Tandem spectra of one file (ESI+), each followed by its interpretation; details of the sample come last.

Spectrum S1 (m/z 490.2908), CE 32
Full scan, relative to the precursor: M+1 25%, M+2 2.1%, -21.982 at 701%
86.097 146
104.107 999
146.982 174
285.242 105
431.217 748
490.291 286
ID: Neutral losses: C3H9N (trimethylamine) to 431.217. Diagnostic: 104.107 choline. Lipid LPC 14:0 (C22H46NO7P, [M+Na]+), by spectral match. (lysophosphatidylcholine). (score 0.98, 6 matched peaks). Retention 14.9 min.

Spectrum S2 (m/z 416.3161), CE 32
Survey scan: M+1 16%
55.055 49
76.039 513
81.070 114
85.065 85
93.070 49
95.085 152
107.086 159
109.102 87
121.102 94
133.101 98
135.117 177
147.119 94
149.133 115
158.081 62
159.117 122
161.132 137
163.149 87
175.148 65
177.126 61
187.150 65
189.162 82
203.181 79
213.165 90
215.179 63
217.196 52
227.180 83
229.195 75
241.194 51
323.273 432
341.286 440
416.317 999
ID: Fragments: 323.273 C24H35+, 135.117 C10H15+, 107.086 C8H11+, 76.039 C2H6NO2+. Glycolithocholic acid, CC(CCC(=O)NCC(=O)O)C1CCC2C3CCC4CC(O)CCC4(C)C3CCC12C or a close isomer (C26H43NO4, [M+H-H2O]+). Likely class: Steroids and steroid derivatives. (p = 0.97). Retention 14.9 min.
Chance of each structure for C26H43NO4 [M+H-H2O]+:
  41% Glycolithocholic acid, CC(CCC(=O)NCC(=O)O)C1CCC2C3CCC4CC(O)CCC4(C)C3CCC12C
  59% other

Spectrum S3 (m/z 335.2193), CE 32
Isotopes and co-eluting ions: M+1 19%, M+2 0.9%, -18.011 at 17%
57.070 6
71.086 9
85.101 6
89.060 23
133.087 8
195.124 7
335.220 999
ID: Composition C18H32NaO4+; not identified further. Another ion of the same compound would help confirm this. (p = 0.97). Retention 14.9 min.

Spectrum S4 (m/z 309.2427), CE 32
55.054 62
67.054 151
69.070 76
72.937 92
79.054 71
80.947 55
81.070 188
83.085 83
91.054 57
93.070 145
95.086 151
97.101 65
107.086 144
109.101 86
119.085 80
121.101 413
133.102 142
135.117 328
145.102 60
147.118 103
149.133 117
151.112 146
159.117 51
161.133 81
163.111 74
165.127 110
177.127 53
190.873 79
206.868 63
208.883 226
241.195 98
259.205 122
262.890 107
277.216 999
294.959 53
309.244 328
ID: Peaks explained: 277.216 C18H29O2+, 135.117 C10H15+, 121.101 C9H13+, 95.086 C7H11+, 81.070 C6H9+, 67.054 C5H7+. Composition C19H33O3+; not identified further. Likely class: Fatty Acyls. (p = 1.00). Retention 14.9 min.

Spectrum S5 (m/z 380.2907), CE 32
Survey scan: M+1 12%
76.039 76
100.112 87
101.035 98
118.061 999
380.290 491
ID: Peaks explained: 118.061 C3H8N3O2+, 101.035 C3H5N2O2+. C21H38N3O3+; most likely C21H37N3O3 as [M+H]+. No structure assigned. (p = 0.87). Retention 15.0 min.

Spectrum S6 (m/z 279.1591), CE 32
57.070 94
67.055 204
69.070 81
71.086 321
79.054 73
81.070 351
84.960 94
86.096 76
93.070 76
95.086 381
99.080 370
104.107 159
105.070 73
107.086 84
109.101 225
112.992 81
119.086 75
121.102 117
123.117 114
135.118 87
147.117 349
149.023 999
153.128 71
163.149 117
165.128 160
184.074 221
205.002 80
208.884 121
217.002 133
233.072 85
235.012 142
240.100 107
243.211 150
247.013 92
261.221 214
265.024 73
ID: Assigned ions: 149.023 C8H5O3+, 99.080 C6H11O+, 95.086 C7H11+, 81.070 C6H9+. Composition C16H23O4+; not identified further. (p = 1.00). Retention 15.0 min.

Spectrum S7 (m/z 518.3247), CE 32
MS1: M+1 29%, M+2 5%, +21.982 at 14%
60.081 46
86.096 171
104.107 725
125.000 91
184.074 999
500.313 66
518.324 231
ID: Main product ions: 184.074 C5H15NO4P+, 125.000 C2H6O4P+, 104.107 C5H14NO+, 86.096 C5H12N+. LPC 18:3, C26H48NO7P, [M+H]+; lysophosphatidylcholine by its class-specific fragments. Retention 15.0 min.

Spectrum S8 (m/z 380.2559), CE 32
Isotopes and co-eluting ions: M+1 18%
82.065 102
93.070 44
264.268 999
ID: Assigned ions: 93.070 C7H9+, 82.065 C5H8N+. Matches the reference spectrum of SPBP 18:1;O2: C18H38NO5P, ion [M+H]+. Class: sphingoid base phosphate. Retention 15.1 min.

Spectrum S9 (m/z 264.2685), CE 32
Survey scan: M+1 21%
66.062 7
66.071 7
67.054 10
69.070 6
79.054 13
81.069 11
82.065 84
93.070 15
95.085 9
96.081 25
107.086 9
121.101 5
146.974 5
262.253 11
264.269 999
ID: Main product ions: 96.081 C6H10N+, 93.070 C7H9+, 82.065 C5H8N+, 79.054 C6H7+. Composition C18H34N+; not identified further. (p = 0.96). Retention 15.1 min.

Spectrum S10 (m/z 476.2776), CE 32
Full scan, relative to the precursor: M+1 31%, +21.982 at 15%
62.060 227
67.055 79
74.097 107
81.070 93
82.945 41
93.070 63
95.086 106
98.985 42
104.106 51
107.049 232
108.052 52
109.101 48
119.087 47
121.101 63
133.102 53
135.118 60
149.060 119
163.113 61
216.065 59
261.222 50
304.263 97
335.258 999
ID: Fragments: 335.258 C21H35O3+, 149.060 C9H9O2+, 107.049 C7H7O+, 62.060 C2H8NO+. [M+H]+ of LPE 18:3, C23H42NO7P (rule-based lipid annotation). Retention 15.1 min.

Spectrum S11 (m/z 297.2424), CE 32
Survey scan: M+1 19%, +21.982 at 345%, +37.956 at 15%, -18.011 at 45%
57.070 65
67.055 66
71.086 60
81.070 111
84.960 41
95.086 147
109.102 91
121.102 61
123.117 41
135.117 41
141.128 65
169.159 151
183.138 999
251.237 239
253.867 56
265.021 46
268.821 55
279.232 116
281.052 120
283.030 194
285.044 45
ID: Composition C18H33O3+; not identified further. (p = 0.99). Retention 15.1 min.

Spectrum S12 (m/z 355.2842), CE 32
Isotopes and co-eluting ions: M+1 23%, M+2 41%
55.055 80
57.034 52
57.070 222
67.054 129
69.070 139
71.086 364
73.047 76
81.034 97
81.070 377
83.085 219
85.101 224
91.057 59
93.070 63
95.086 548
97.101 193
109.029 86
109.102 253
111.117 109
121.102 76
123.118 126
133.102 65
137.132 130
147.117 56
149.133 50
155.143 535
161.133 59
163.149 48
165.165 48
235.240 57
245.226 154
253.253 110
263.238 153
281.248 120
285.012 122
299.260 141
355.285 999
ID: Peaks explained: 155.143 C10H19O+, 95.086 C7H11+. Composition C21H39O4+; not identified further. (p = 1.00). Retention 15.1 min.

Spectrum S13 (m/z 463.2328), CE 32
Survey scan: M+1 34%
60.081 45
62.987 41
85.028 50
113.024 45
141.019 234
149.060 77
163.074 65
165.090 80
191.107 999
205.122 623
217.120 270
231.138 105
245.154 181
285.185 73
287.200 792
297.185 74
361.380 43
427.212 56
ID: Fragments: 287.200 C19H27O2+, 205.122 C13H17O2+, 191.107 C12H15O2+. Composition C25H35O8+; not identified further. (p = 0.98). Retention 15.1 min.

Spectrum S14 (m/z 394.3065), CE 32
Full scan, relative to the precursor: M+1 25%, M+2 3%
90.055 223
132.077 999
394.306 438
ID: Peaks explained: 132.077 C4H10N3O2+, 90.055 C3H8NO2+. C22H40N3O3+; most likely C22H39N3O3 as [M+H]+. No structure assigned. (p = 0.96). Retention 15.1 min.

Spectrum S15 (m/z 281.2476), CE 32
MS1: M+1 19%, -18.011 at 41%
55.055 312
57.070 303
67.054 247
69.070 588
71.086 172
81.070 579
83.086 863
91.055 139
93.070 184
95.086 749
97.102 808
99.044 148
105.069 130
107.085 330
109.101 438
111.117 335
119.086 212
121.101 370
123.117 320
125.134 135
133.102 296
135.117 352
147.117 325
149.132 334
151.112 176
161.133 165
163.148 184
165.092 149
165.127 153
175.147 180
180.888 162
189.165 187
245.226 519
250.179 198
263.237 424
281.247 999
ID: Fragment formulas: 97.102 C7H13+, 95.086 C7H11+, 83.086 C6H11+. Composition C18H33O2+; not identified further. Likely class: Fatty Acyls. (p = 1.00). Retention 15.1 min.

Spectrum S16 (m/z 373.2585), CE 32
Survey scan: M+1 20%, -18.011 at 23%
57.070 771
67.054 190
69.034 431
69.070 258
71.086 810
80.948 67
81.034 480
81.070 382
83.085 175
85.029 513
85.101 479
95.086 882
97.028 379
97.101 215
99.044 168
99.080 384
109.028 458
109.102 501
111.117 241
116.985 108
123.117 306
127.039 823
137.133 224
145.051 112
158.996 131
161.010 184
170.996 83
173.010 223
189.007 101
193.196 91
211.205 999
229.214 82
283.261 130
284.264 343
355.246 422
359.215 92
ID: Fragments: 211.205 C14H27O+, 127.039 C6H7O3+, 95.086 C7H11+, 71.086 C5H11+. Composition C20H37O6+; not identified further. (p = 0.99). Retention 15.1 min.
Chance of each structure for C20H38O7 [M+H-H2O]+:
  5% CCCCCCCCCCCCCC(=O)OCC1OC(O)C(O)C(O)C1O
  5% CCCCCCCCCCCCCC(=O)OCC(O)C(O)C(O)C(O)C=O
  90% other

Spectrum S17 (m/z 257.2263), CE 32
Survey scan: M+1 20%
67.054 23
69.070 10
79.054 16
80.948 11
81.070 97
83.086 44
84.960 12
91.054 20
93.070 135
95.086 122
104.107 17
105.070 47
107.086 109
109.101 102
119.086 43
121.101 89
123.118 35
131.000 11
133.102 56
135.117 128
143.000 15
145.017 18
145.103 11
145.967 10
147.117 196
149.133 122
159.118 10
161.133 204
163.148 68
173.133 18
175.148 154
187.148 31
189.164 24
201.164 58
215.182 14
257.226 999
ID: Fragment formulas: 175.148 C13H19+, 161.133 C12H17+, 147.117 C11H15+. Composition C19H29+; not identified further. Likely class: Steroids and steroid derivatives. (p = 1.00). Retention 15.2 min.
Chance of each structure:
  8% Androstane-3,17-diol, CC12CCC3C(CCC4CC(O)CCC43C)C1CCC2O as [M+H-2H2O]+
  8% CC12CCCC1C1CC=C3CC(O)CCC3(C)C1CC2 as [M+H-H2O]+
  8% CC12CCCC=C1CCC1C2CCC2(C)C(O)CCC12 as [M+H-H2O]+
  76% other

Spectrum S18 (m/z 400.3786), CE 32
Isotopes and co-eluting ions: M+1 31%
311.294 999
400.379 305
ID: C24H50NO3+; most likely C24H50NO3 as [M]+. No structure assigned. (p = 0.83). Retention 15.2 min.
Chance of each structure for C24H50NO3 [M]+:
  49% 2-hydroxyethyl-dimethyl-(2-octadecanoyloxyethyl)azanium, CCCCCCCCCCCCCCCCCC(=O)OCC[N+](C)(C)CCO
  51% other

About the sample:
Sample origin: Homo sapiens
MS platform: Thermo Q Exactive HF-X Orbitrap
This injection: run type: standard; material: NIST SRM 1950 blood plasma; chromatography: Reversed phase; Acquity UPLC HSS T3 C18 (100 x 2.1mm, 1.8um)
Project: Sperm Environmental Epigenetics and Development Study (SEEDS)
